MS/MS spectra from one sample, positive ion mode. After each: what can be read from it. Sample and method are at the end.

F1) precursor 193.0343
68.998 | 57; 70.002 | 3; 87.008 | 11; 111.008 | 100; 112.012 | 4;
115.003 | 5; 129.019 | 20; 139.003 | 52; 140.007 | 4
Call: Putatively Citric acid (C6H8O7, [M+H]+): O=C(O)CC(O)(CC(=O)O)C(=O)O. (Organic acids and derivatives / Carboxylic acids and derivatives). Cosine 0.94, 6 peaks. RT 19 s.
Fragment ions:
129.019 C5H5O4+ loss of CH2O2 + H2O
115.003 C4H3O4+ loss of C2H6O3
111.008 C5H3O3+ loss of CH6O4
87.008 C3H3O3+ loss of C3H6O4
68.998 C3HO2+ loss of C3H8O5

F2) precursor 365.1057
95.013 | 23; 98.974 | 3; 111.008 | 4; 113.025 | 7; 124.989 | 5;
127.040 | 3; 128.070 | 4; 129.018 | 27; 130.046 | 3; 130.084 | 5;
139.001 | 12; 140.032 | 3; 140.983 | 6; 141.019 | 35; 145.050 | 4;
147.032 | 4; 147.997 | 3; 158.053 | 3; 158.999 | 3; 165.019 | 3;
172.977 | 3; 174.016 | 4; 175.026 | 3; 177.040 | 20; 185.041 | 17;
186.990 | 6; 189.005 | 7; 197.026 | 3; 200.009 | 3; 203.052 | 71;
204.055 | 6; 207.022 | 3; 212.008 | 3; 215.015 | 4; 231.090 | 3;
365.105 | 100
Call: Ion formula C12H22NaO11+; adduct and structure open. RT 19 s.
Fragment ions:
365.105 C12H22NaO11+ (precursor)
203.052 C6H12NaO6+ loss of C6H10O5
177.040 C6H9O6+ loss of C6H13NaO5
165.019 C8H5O4+
145.050 C6H9O4+
141.019 C6H5O4+
139.001 C4H4NaO4+
129.018 C5H5O4+
127.040 C6H7O3+
111.008 C5H3O3+
95.013 C5H3O2+

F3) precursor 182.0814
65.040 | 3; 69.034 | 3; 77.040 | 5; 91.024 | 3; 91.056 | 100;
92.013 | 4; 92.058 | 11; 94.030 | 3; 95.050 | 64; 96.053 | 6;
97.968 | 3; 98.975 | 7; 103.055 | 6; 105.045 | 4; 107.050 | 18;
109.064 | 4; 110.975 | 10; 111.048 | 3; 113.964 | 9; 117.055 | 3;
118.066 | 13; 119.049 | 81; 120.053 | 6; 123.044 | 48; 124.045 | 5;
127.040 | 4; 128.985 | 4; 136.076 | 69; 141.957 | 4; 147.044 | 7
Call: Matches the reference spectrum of Tyrosine. Formula C9H11NO3, ion [M+H]+, structure NC(Cc1ccc(O)cc1)C(=O)O. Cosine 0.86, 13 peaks. RT 25 s.
Fragment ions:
147.044 C9H7O2+ loss of H2O + NH3
136.076 C8H10NO+ tyrosine immonium
123.044 C7H7O2+ loss of C2H5NO
119.049 C8H7O+ loss of CH5NO2
118.066 C8H8N+ loss of CH2O2 + H2O
117.055 C5H9O3+ loss of C4H3N
107.050 C7H7O+ hydroxybenzyl
103.055 C8H7+ loss of CH5NO3
95.050 C6H7O+ from *c1ccc(O)cc1
77.040 C6H5+ phenyl

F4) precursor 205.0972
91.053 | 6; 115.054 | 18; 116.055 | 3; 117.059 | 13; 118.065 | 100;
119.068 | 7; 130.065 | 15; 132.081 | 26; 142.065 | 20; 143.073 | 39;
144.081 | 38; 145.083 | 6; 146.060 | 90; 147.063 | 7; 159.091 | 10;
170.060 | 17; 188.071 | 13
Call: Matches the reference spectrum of Tryptophan. Formula C11H12N2O2, ion [M+H]+, structure NC(Cc1c[nH]c2ccccc12)C(=O)O. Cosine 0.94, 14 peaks. RT 86 s.
Fragment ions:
188.071 C11H10NO2+ loss of NH3
170.060 C11H8NO+ loss of H2O + NH3
159.091 C10H11N2+ tryptophan immonium
146.060 C9H8NO+ loss of C2H5NO
144.081 C10H10N+ loss of CH3NO2
143.073 C10H9N+•
142.065 C10H8N+ loss of CH5NO2
132.081 C9H10N+ from *Cc1c[nH]c2ccccc12
130.065 C9H8N+ indolylmethyl (quinolinium)
118.065 C8H8N+ from *c1c[nH]c2ccccc12
115.054 C9H7+ loss of C2H6N2O2
91.053 C7H7+ loss of C4H6N2O2

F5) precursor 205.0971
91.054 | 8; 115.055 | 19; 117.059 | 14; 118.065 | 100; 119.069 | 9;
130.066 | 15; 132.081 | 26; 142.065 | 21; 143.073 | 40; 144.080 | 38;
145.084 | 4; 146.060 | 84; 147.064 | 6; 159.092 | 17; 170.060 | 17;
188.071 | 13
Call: [M+H]+, C11H12N2O2, NC(Cc1c[nH]c2ccccc12)C(=O)O, Tryptophan [level 2]. Belongs to Organoheterocyclic compounds > Indoles and derivatives. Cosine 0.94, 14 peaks. RT 87 s.
Fragment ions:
188.071 C11H10NO2+ loss of NH3
170.060 C11H8NO+ loss of H2O + NH3
159.092 C10H11N2+ tryptophan immonium
146.060 C9H8NO+ loss of C2H5NO
144.080 C10H10N+ loss of CH3NO2
143.073 C10H9N+•
142.065 C10H8N+ loss of CH5NO2
132.081 C9H10N+ from *Cc1c[nH]c2ccccc12
130.066 C9H8N+ indolylmethyl (quinolinium)
118.065 C8H8N+ from *c1c[nH]c2ccccc12
115.055 C9H7+ loss of C2H6N2O2
91.054 C7H7+ loss of C4H6N2O2

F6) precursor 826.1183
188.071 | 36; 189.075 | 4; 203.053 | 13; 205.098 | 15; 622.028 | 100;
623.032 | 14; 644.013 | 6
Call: Unassigned. RT 89 s.

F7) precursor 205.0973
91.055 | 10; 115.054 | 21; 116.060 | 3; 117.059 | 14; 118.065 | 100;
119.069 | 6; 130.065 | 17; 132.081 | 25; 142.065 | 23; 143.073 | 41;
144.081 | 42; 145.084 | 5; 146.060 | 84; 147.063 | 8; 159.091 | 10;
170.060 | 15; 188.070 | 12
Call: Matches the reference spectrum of Tryptophan. Formula C11H12N2O2, ion [M+H]+, structure NC(Cc1c[nH]c2ccccc12)C(=O)O. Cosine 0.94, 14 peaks. RT 90 s.
Fragment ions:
188.070 C11H10NO2+ loss of NH3
170.060 C11H8NO+ loss of H2O + NH3
159.091 C10H11N2+ tryptophan immonium
146.060 C9H8NO+ loss of C2H5NO
144.081 C10H10N+ loss of CH3NO2
143.073 C10H9N+•
142.065 C10H8N+ loss of CH5NO2
132.081 C9H10N+ from *Cc1c[nH]c2ccccc12
130.065 C9H8N+ indolylmethyl (quinolinium)
118.065 C8H8N+ from *c1c[nH]c2ccccc12
115.054 C9H7+ loss of C2H6N2O2
91.055 C7H7+ loss of C4H6N2O2

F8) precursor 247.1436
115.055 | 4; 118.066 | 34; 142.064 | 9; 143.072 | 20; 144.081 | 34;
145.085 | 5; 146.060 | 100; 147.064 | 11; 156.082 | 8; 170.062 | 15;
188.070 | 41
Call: Ion formula C14H19N2O2+; adduct and structure open. Likely class: Carboxylic acids and derivatives. RT 149 s.
Fragment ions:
188.070 C11H10NO2+ loss of C3H9N
146.060 C9H8NO+ loss of C5H11NO
144.081 C10H10N+ loss of C4H9NO2
142.064 C10H8N+ loss of C4H11NO2
118.066 C8H8N+ loss of C6H11NO2

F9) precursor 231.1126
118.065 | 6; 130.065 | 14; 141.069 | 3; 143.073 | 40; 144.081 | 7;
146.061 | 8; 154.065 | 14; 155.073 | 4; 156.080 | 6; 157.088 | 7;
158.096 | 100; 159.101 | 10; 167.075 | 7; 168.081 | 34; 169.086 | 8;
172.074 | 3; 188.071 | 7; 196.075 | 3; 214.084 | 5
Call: Putatively Tetrahydroharman-3-carboxylic acid (C13H14N2O2, [M+H]+): CC1NC(C(=O)O)Cc2c1[nH]c1ccccc21. (Alkaloids and derivatives / Harmala alkaloids). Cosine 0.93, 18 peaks. RT 174 s.
Fragment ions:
188.071 C11H10NO2+ loss of C2H5N
168.081 C12H10N+ loss of CH5NO2
158.096 C11H12N+ loss of C2H3NO2
154.065 C11H8N+ loss of C2H7NO2
146.061 C9H8NO+ loss of C4H7NO
144.081 C10H10N+ loss of C3H5NO2
143.073 C10H9N+•
130.065 C9H8N+ indolylmethyl (quinolinium)
118.065 C8H8N+ loss of C5H7NO2

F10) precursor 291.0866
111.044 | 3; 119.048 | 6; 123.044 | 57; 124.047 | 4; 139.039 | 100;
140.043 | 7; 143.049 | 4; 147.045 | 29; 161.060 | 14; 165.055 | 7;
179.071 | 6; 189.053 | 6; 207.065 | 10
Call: Level 2: epicatechin | C15H14O6 | [M+H]+ | Oc1cc(O)c2c(c1)OC(c1ccc(O)c(O)c1)C(O)C2 Ambiguous: 3`,4,4`,5,7-Pentahydroxyflavan (Oc1cc(O)c2c(c1)OC(c1ccc(O)c(O)c1)CC2O) fits too. Belongs to Phenylpropanoids and polyketides > Flavonoids. RT 176 s.
Fragment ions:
207.065 C11H11O4+ loss of C4H4O2
179.071 C10H11O3+ loss of C5H4O3
165.055 C9H9O3+ loss of C6H6O3
161.060 C10H9O2+ loss of C5H6O4
147.045 C9H7O2+ loss of C6H8O4
143.049 C10H7O+ loss of C5H8O5
139.039 C7H7O3+ loss of C8H8O3
123.044 C7H7O2+ loss of C8H8O4
119.048 C8H7O+ loss of C7H8O5
111.044 C6H7O2+ loss of C9H8O4

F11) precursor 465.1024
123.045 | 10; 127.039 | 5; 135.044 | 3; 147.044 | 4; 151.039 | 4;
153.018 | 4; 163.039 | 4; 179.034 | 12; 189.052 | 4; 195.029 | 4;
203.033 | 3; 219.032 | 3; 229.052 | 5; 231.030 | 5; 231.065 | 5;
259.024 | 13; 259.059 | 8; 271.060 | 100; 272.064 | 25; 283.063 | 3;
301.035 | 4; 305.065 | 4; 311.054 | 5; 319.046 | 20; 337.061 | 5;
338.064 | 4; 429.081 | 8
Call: Ion formula C21H21O12+; adduct and structure open. RT 186 s.
Fragment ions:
429.081 C21H17O10+ loss of 2 H2O
319.046 C15H11O8+ loss of C6H10O4
301.035 C15H9O7+ loss of C6H12O5
271.060 C15H11O5+ loss of C6H10O7
259.024 C13H7O6+
231.065 C13H11O4+
231.030 C12H7O5+
195.029 C9H7O5+
179.034 C9H7O4+
163.039 C9H7O3+
127.039 C6H7O3+
123.045 C7H7O2+

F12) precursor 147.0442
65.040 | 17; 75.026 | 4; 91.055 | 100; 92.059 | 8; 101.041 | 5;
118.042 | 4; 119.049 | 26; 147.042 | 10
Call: Ion formula C9H7O2+; adduct and structure open. RT 189 s.
Fragment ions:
119.049 C8H7O+ loss of CO
91.055 C7H7+ loss of C2O2

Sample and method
Source given for the study: food metagenome
MS platform: maXis
Preparation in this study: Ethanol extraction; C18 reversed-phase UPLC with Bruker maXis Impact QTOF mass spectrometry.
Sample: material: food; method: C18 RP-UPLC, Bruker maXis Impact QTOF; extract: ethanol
Dataset: ONR - Human Diet - QTOF
Accession: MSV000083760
